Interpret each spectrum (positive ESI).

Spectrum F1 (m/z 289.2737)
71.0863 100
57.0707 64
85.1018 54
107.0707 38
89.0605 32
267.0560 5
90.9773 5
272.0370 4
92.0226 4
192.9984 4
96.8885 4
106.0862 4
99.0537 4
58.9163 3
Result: Ion C17H37O3+, likely [M+H]+ of C17H36O3; structure open. Estimated probability 0.98. RT = 4.4 min.
Annotated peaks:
  57.0707 = C4H9+
  71.0863 = C5H11+
  85.1018 = C6H13+
  107.0707 = C4H11O3+
Chance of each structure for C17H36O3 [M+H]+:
  2-(2-tridecoxyethoxy)ethanol, CCCCCCCCCCCCCOCCOCCO, p=27%
  other, p=73%

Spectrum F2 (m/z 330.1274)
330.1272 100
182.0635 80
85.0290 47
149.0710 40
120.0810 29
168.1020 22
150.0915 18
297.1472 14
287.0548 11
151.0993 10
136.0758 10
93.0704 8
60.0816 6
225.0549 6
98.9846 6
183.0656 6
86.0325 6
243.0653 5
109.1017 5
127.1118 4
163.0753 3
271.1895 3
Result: Best structure, with high confidence: Ufiprazole, COc1ccc2nc(SCc3ncc(C)c(OC)c3C)[nH]c2c1 (C17H19N3O2S, [M+H]+). Likely class: Benzimidazoles. Estimated probability 0.97. RT = 1.9 min.
Annotated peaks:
  60.0816 = C3H10N+
  85.0290 = C4H5O2+
  93.0704 = C7H9+
  109.1017 = C8H13+
  120.0810 = C8H10N+
  127.1118 = C8H15O+
  136.0758 = C8H10NO+
  149.0710 = C8H9N2O+
  150.0915 = C9H12NO+
  151.0993 = C9H13NO+•
  163.0753 = C10H11O2+
  168.1020 = C9H14NO2+
  182.0635 = C9H12NOS+
  330.1272 = C17H20N3O2S+ precursor
Chance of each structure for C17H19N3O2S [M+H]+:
  Ufiprazole, COc1ccc2nc(SCc3ncc(C)c(OC)c3C)[nH]c2c1, p=97%
  other, p=3%

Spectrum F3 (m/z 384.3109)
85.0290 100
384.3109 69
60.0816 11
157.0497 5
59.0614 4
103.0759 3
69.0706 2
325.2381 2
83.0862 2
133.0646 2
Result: Lipid: CAR 15:1 (C22H41NO4, [M+H]+). RT = 2.8 min.
Annotated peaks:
  60.0816 = C3H10N+
  85.0290 = C4H5O2+
  157.0497 = C7H9O4+
  384.3109 = C22H42NO4+ precursor

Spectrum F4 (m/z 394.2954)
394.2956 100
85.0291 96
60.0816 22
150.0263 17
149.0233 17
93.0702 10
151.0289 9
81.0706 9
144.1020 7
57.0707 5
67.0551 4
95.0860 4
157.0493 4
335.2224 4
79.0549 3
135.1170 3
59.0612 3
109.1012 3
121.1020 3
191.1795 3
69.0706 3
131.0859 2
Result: Level 3: CAR 16:3 | C23H39NO4 | [M+H]+. RT = 2.4 min.
Annotated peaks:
  57.0707 = C4H9+
  60.0816 = C3H10N+
  67.0551 = C5H7+
  81.0706 = C6H9+
  85.0291 = C4H5O2+
  93.0702 = C7H9+
  95.0860 = C7H11+
  144.1020 = C7H14NO2+
  149.0233 = C8H5O3+
  394.2956 = C23H40NO4+ precursor

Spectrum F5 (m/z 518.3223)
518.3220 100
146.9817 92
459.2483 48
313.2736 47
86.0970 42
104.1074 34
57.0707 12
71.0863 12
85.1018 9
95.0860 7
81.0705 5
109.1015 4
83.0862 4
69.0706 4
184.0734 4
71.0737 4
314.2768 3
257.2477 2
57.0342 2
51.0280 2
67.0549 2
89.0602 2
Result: Composition C24H50NNaO7P+; not identified further. Estimated probability 1.00. RT = 3.6 min.
Annotated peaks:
  57.0707 = C4H9+
  69.0706 = C5H9+
  71.0863 = C5H11+
  81.0705 = C6H9+
  83.0862 = C6H11+
  85.1018 = C6H13+
  86.0970 = C5H12N+
  95.0860 = C7H11+
  104.1074 = C5H14NO+
  109.1015 = C8H13+
  146.9817 = C2H5NaO4P+
  518.3220 = C24H50NNaO7P+ precursor

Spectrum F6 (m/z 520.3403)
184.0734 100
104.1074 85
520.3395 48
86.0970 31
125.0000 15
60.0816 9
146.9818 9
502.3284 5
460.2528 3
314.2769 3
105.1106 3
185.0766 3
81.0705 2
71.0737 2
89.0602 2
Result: Ion C26H51NO7P+, likely [M+H]+ of C26H50NO7P; structure open. Estimated probability 0.97. RT = 3.6 min.
Annotated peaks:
  60.0816 = C3H10N+
  86.0970 = C5H12N+
  104.1074 = C5H14NO+
  125.0000 = C2H6O4P+
  184.0734 = C5H15NO4P+
  520.3395 = C26H51NO7P+ precursor

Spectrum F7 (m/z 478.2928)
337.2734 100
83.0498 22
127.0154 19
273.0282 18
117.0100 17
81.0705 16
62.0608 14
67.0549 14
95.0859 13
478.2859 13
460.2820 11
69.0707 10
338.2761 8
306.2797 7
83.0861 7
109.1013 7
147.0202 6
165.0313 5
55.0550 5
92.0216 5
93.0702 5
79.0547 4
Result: [M+H]+ of LPE 18:2, C23H44NO7P (rule-based lipid annotation). RT = 3.2 min.
Annotated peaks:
  55.0550 = C4H7+
  62.0608 = C2H8NO+
  67.0549 = C5H7+
  69.0707 = C5H9+
  79.0547 = C6H7+
  81.0705 = C6H9+
  83.0498 = C5H7O+
  83.0861 = C6H11+
  93.0702 = C7H9+
  95.0859 = C7H11+
  109.1013 = C8H13+
  127.0154 = C2H8O4P+
  147.0202 = C5H8O3P+
  165.0313 = C5H10O4P+
  306.2797 = C20H36NO+

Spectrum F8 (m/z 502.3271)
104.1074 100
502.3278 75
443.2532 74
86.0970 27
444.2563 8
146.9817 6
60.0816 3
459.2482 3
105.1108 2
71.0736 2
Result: Composition C24H50NNaO6P+; not identified further. Estimated probability 1.00. RT = 4.3 min.
Annotated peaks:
  86.0970 = C5H12N+
  104.1074 = C5H14NO+
  146.9817 = C2H5NaO4P+
  502.3278 = C24H50NNaO6P+ precursor

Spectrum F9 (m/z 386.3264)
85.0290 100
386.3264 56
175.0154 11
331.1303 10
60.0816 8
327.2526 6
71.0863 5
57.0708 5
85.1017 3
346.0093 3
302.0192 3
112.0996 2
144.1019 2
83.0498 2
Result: CAR 15:0, C22H43NO4, [M+H]+; acylcarnitine by its class-specific fragments. RT = 3.1 min.
Annotated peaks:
  57.0708 = C4H9+
  60.0816 = C3H10N+
  71.0863 = C5H11+
  85.0290 = C4H5O2+
  386.3264 = C22H44NO4+ precursor

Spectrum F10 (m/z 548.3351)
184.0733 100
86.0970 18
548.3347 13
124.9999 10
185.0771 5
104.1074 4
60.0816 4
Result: Composition C27H51NO8P+; not identified further. Estimated probability 0.94. RT = 3.2 min.
Annotated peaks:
  86.0970 = C5H12N+
  104.1074 = C5H14NO+
  124.9999 = C2H6O4P+
  184.0733 = C5H15NO4P+
  548.3347 = C27H51NO8P+ precursor

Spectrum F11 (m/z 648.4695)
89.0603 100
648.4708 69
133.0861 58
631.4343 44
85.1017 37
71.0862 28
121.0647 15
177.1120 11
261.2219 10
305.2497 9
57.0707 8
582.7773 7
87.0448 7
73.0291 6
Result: Ion C34H66NO10+, likely [M+NH4]+ of C34H62O10; structure open. Estimated probability 0.94. RT = 3.5 min.
Annotated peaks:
  57.0707 = C4H9+
  71.0862 = C5H11+
  73.0291 = C3H5O2+
  85.1017 = C6H13+
  87.0448 = C4H7O2+
  121.0647 = C8H9O+
  261.2219 = C18H29O+
  648.4708 = C34H66NO10+ precursor
Chance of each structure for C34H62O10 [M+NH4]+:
  CCCCCCCCCCc1ccc(OCCOCCOCCOCCOCCOCCOCCOCCOCCO)cc1 (in silico), p=15%
  CCCCCCCCCc1ccc(OCCOCCCOCCOCCOCCOCCOCCOCCOCCO)cc1 (in silico), p=3%
  other, p=82%

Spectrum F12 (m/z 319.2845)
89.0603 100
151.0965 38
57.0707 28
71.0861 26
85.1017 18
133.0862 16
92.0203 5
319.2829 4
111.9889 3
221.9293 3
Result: [M+H]+, C18H38O4, CCCCCCCCCCCCOCCOCCOCCO, Triethylene Glycol Monododecyl Ether [level 2] The spectrum does not place double bonds or branches. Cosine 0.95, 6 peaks. RT = 4.4 min.
Annotated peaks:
  57.0707 = C4H9+
  71.0861 = C5H11+
  85.1017 = C6H13+
  151.0965 = C6H15O4+
  319.2829 = C18H39O4+ precursor

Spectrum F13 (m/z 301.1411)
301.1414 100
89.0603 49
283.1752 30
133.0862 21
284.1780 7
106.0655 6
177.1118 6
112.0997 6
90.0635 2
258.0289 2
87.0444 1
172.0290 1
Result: Composition C16H22NaO4+; not identified further. Possibly formed in the source. Estimated probability 0.91. RT = 3.0 min

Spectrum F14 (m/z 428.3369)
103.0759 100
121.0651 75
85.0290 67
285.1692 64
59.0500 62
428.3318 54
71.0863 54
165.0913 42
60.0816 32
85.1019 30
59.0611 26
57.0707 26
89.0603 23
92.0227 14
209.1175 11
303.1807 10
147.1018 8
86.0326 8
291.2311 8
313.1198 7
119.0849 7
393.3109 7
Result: acylcarnitine; CAR 17:1;O; C24H45NO5; [M+H]+. RT = 4.2 min.
Annotated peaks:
  57.0707 = C4H9+
  59.0500 = C3H7O+
  60.0816 = C3H10N+
  71.0863 = C5H11+
  85.0290 = C4H5O2+
  85.1019 = C6H13+
  103.0759 = C5H11O2+
  121.0651 = C8H9O+
  147.1018 = C7H15O3+
  165.0913 = C10H13O2+
  209.1175 = C12H17O3+

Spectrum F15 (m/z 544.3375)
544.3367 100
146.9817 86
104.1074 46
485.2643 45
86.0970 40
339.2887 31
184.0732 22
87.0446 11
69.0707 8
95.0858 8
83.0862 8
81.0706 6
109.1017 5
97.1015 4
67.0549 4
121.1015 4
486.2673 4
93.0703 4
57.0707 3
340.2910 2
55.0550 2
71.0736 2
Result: Composition C26H52NNaO7P+; not identified further. Estimated probability 0.99. RT = 3.8 min.
Annotated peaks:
  67.0549 = C5H7+
  69.0707 = C5H9+
  81.0706 = C6H9+
  83.0862 = C6H11+
  86.0970 = C5H12N+
  87.0446 = C4H7O2+
  93.0703 = C7H9+
  95.0858 = C7H11+
  97.1015 = C7H13+
  104.1074 = C5H14NO+
  109.1017 = C8H13+
  121.1015 = C9H13+
  146.9817 = C2H5NaO4P+
  339.2887 = C19H40NaO3+
  485.2643 = C23H43NaO7P+ loss of C3H9N
  544.3367 = C26H52NNaO7P+ precursor

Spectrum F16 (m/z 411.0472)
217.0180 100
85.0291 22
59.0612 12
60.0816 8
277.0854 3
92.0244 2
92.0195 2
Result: Unassigned. RT = 2.8 min

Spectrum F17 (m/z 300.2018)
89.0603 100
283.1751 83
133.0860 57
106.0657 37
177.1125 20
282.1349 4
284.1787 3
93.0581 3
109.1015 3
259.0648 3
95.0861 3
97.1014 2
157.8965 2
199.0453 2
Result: Composition C12H30NO7+; not identified further. Likely class: Organooxygen compounds. Estimated probability 1.00. RT = 4.4 min.
Annotated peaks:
  89.0603 = C4H9O2+
  133.0860 = C6H13O3+

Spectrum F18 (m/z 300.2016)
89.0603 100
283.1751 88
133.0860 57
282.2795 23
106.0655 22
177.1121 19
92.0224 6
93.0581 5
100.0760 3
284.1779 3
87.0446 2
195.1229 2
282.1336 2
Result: Composition C12H30NO7+; not identified further. Estimated probability 1.00. RT = 3.5 min.
Annotated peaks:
  89.0603 = C4H9O2+
  133.0860 = C6H13O3+

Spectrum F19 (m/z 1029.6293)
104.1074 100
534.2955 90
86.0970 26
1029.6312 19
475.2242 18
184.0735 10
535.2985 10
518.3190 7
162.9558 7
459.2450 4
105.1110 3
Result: Composition C48H100KN2O14P2+; not identified further. Another ion of the same compound would help confirm this. Estimated probability 0.92. RT = 3.7 min.
Annotated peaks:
  86.0970 = C5H12N+
  104.1074 = C5H14NO+
  162.9558 = C2H5KO4P+
  1029.6312 = C48H100KN2O14P2+ precursor

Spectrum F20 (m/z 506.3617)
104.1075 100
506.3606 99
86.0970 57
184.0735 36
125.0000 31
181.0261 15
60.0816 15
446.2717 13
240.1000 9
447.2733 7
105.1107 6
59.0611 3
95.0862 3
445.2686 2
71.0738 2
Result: [M+H]+ of LPC O-18:2, C26H52NO6P. Estimated probability 0.91. RT = 4.3 min.
Annotated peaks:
  60.0816 = C3H10N+
  86.0970 = C5H12N+
  104.1075 = C5H14NO+
  125.0000 = C2H6O4P+
  181.0261 = C5H10O5P+
  184.0735 = C5H15NO4P+
  240.1000 = C8H19NO5P+
  506.3606 = C26H53NO6P+ precursor

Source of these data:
Mass spectrometer: Q-Exactive MS
Study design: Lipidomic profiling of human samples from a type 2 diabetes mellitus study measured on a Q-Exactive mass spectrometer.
Run type: pooled QC
Data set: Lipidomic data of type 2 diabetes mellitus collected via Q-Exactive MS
Keywords: metabolomics
